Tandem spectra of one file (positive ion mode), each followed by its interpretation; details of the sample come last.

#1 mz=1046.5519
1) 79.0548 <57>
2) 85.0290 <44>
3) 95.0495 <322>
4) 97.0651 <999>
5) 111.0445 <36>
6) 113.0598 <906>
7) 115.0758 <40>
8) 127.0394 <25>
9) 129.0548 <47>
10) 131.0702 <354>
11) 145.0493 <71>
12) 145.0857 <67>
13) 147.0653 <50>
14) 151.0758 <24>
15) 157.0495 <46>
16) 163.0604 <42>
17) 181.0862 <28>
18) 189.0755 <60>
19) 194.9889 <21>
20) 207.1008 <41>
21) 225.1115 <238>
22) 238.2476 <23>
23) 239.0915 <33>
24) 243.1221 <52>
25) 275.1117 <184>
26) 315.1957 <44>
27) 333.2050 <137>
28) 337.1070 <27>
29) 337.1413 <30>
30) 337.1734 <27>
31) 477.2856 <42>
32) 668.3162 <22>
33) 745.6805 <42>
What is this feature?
C51H84NO21+; most likely C51H80O21 as [M+NH4]+. No structure assigned. Retention 6.5 min.
Peak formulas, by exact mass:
  477.2856 C27H41O7+
  333.2050 C20H29O4+
  315.1957 C20H27O3+
  275.1117 C12H19O7+
  243.1221 C12H19O5+
  225.1115 C12H17O4+
  207.1008 C12H15O3+
  189.0755 C8H13O5+
  163.0604 C6H11O5+
  157.0495 C7H9O4+
  147.0653 C6H11O4+
  145.0857 C7H13O3+
  131.0702 C6H11O3+
  129.0548 C6H9O3+
  113.0598 C6H9O2+
  97.0651 C6H9O+
  95.0495 C6H7O+
  85.0290 C4H5O2+
  79.0548 C6H7+

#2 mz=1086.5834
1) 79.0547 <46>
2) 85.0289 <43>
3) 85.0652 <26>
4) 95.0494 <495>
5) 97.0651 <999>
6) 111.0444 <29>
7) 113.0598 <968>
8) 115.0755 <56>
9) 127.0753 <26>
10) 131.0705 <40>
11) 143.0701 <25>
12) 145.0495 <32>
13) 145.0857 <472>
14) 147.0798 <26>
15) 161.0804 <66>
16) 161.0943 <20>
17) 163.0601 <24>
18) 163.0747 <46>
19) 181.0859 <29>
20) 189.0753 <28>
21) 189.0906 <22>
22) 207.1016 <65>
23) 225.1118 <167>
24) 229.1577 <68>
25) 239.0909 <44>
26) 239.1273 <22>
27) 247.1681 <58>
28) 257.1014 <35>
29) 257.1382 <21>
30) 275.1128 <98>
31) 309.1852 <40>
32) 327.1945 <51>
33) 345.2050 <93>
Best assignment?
C54H88NO21+; most likely C54H84O21 as [M+NH4]+. No structure assigned. Retention 6.5 min.
Structure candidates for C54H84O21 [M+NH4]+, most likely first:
  COC1CC(OC2CC3=CCC4C(=O)C(C)(c5ccoc5C)CCC4C3(C)CC2O)OC(C)C1OC1CC(O)C(OC2CC(OC)C(OC3CC(OC)C(OC4OC(CO)C(O)C(O)C4O)C(C)O3)C(C)O2)C(C)O1 (in silico): 6%
  COC1CC(OC2C(C)OC(OC3CC4=CCC5C(=O)C(C)(c6ccoc6C)CCC5C4(C)CC3O)CC2OC)OC(C)C1OC1CC(O)C(OC2CC(OC)C(OC3OC(CO)C(O)C(O)C3O)C(C)O2)C(C)O1 (in silico): 4%
  not listed: 90%
Peak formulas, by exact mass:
  345.2050 C21H29O4+
  327.1945 C21H27O3+
  309.1852 C21H25O2+
  275.1128 C12H19O7+
  247.1681 C16H23O2+
  239.0909 C12H15O5+
  229.1577 C16H21O+
  225.1118 C12H17O4+
  207.1016 C12H15O3+
  163.0747 C10H11O2+
  161.0804 C7H13O4+
  145.0857 C7H13O3+
  131.0705 C6H11O3+
  115.0755 C6H11O2+
  113.0598 C6H9O2+
  97.0651 C6H9O+
  95.0494 C6H7O+
  85.0289 C4H5O2+
  79.0547 C6H7+

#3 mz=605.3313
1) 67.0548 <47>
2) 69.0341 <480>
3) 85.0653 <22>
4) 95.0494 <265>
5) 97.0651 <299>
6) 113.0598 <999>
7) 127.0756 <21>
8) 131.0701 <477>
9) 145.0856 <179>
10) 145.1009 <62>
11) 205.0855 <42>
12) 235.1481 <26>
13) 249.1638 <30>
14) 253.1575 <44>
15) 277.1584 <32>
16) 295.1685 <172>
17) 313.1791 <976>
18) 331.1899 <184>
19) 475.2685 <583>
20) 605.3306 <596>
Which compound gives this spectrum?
C33H49O10+; most likely C33H48O10 as [M+H]+. No structure assigned. Retention 6.3 min.
Peak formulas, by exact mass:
  605.3306 C33H49O10+ (precursor)
  475.2685 C27H39O7+
  331.1899 C20H27O4+
  313.1791 C20H25O3+
  295.1685 C20H23O2+
  253.1575 C18H21O+
  205.0855 C12H13O3+
  145.1009 C11H13+
  145.0856 C7H13O3+
  131.0701 C6H11O3+
  113.0598 C6H9O2+
  97.0651 C6H9O+
  95.0494 C6H7O+
  69.0341 C4H5O+
  67.0548 C5H7+

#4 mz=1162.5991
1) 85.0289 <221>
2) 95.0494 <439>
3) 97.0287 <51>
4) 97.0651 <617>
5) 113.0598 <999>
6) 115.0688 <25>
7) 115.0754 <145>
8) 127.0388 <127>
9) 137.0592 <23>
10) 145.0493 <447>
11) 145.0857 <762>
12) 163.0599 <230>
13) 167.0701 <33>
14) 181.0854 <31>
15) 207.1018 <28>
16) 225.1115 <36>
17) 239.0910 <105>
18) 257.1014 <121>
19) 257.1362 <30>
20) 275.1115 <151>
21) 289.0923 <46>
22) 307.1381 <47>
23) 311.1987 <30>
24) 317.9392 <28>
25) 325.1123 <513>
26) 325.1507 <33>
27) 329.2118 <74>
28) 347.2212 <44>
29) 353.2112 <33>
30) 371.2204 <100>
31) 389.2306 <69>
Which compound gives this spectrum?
C56H92NO24+; most likely C56H88O24 as [M+NH4]+. No structure assigned. Retention 6.6 min.
Peak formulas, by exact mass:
  389.2306 C23H33O5+
  371.2204 C23H31O4+
  347.2212 C21H31O4+
  329.2118 C21H29O3+
  325.1123 C12H21O10+
  307.1381 C13H23O8+
  289.0923 C12H17O8+
  275.1115 C12H19O7+
  257.1014 C12H17O6+
  239.0910 C12H15O5+
  163.0599 C6H11O5+
  145.0857 C7H13O3+
  127.0388 C6H7O3+
  115.0754 C6H11O2+
  113.0598 C6H9O2+
  97.0651 C6H9O+
  97.0287 C5H5O2+
  95.0494 C6H7O+
  85.0289 C4H5O2+

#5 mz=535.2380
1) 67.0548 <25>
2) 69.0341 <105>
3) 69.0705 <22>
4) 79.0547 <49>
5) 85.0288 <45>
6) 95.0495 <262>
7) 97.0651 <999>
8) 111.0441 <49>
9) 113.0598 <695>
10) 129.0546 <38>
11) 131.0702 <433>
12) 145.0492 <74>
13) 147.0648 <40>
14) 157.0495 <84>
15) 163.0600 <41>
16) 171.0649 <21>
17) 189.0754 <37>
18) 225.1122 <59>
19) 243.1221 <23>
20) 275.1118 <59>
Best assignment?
Tentative composition C24H39O13+. Retention 6.5 min.
Peak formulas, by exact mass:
  275.1118 C12H19O7+
  225.1122 C12H17O4+
  163.0600 C6H11O5+
  157.0495 C7H9O4+
  147.0648 C6H11O4+
  131.0702 C6H11O3+
  113.0598 C6H9O2+
  111.0441 C6H7O2+
  97.0651 C6H9O+
  95.0495 C6H7O+
  85.0288 C4H5O2+
  79.0547 C6H7+
  69.0341 C4H5O+

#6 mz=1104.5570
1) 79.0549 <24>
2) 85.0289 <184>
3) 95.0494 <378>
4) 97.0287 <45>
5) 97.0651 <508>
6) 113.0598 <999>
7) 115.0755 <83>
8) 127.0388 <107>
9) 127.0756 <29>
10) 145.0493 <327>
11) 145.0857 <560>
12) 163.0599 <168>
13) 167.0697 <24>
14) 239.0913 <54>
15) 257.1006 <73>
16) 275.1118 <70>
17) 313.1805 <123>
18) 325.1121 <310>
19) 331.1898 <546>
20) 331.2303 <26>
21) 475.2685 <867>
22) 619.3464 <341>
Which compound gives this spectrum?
C53H86NO23+; most likely C53H82O23 as [M+NH4]+. No structure assigned. Retention 6.5 min.
Peak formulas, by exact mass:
  619.3464 C34H51O10+
  475.2685 C27H39O7+
  331.1898 C20H27O4+
  325.1121 C12H21O10+
  313.1805 C20H25O3+
  275.1118 C12H19O7+
  257.1006 C12H17O6+
  239.0913 C12H15O5+
  163.0599 C6H11O5+
  145.0857 C7H13O3+
  127.0388 C6H7O3+
  115.0755 C6H11O2+
  113.0598 C6H9O2+
  97.0651 C6H9O+
  97.0287 C5H5O2+
  95.0494 C6H7O+
  85.0289 C4H5O2+

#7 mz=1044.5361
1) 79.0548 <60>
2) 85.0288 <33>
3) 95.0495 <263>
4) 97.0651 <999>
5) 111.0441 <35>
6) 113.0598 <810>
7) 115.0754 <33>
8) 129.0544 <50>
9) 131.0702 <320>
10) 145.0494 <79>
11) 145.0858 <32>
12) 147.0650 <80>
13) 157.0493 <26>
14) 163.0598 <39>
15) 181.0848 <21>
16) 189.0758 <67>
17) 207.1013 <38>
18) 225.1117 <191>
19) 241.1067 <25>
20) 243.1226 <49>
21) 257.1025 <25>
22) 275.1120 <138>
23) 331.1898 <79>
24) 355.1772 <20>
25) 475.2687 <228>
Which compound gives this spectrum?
C51H82NO21+; most likely C51H78O21 as [M+NH4]+. No structure assigned. Retention 6.4 min.
Structure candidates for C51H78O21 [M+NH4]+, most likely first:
  COC1CC(OC2CC3=CCC4C(=O)C(c5ccoc5C)CCC4C3(C)CC2O)OC(C)C1OC1CC(O)C(OC2CC(O)C(OC3CC(O)C(OC4OC(CO)C(O)C(O)C4O)C(C)O3)C(C)O2)C(C)O1 (in silico): 8%
  COC1CC(OC2C(O)CC(OC3C(O)CC(OC4C(O)CC(OC5CC6=CCC7C(=O)C(c8ccoc8C)CCC7C6(C)CC5O)OC4C)OC3C)OC2C)OC(C)C1OC1OC(CO)C(O)C(O)C1O (in silico): 5%
  not listed: 87%
Peak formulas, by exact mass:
  475.2687 C27H39O7+
  331.1898 C20H27O4+
  275.1120 C12H19O7+
  243.1226 C12H19O5+
  225.1117 C12H17O4+
  189.0758 C8H13O5+
  147.0650 C6H11O4+
  131.0702 C6H11O3+
  129.0544 C6H9O3+
  113.0598 C6H9O2+
  97.0651 C6H9O+
  95.0495 C6H7O+
  79.0548 C6H7+

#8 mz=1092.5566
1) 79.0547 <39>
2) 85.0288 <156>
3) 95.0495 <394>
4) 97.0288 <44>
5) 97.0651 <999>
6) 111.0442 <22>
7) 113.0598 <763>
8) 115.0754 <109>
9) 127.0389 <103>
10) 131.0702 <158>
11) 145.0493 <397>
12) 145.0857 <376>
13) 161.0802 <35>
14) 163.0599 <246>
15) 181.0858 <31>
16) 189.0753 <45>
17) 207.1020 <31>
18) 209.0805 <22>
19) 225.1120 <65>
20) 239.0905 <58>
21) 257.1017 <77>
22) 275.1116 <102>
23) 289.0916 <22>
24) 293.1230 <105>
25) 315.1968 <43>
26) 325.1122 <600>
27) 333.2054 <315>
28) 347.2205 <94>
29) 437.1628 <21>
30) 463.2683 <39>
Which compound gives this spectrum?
C52H86NO23+; most likely C52H82O23 as [M+NH4]+. No structure assigned. Retention 6.4 min.
Peak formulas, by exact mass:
  347.2205 C21H31O4+
  333.2054 C20H29O4+
  325.1122 C12H21O10+
  293.1230 C12H21O8+
  275.1116 C12H19O7+
  257.1017 C12H17O6+
  239.0905 C12H15O5+
  225.1120 C12H17O4+
  189.0753 C8H13O5+
  163.0599 C6H11O5+
  145.0857 C7H13O3+
  131.0702 C6H11O3+
  127.0389 C6H7O3+
  115.0754 C6H11O2+
  113.0598 C6H9O2+
  97.0651 C6H9O+
  97.0288 C5H5O2+
  95.0495 C6H7O+
  85.0288 C4H5O2+

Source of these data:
Source: Pachypodium succulentum
Mass spectrometer: Orbitrap Fusion
Setting: botanical garden, adult live plants
Material: stem
Data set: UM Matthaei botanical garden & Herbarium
Keywords: Plant peptides
MassIVE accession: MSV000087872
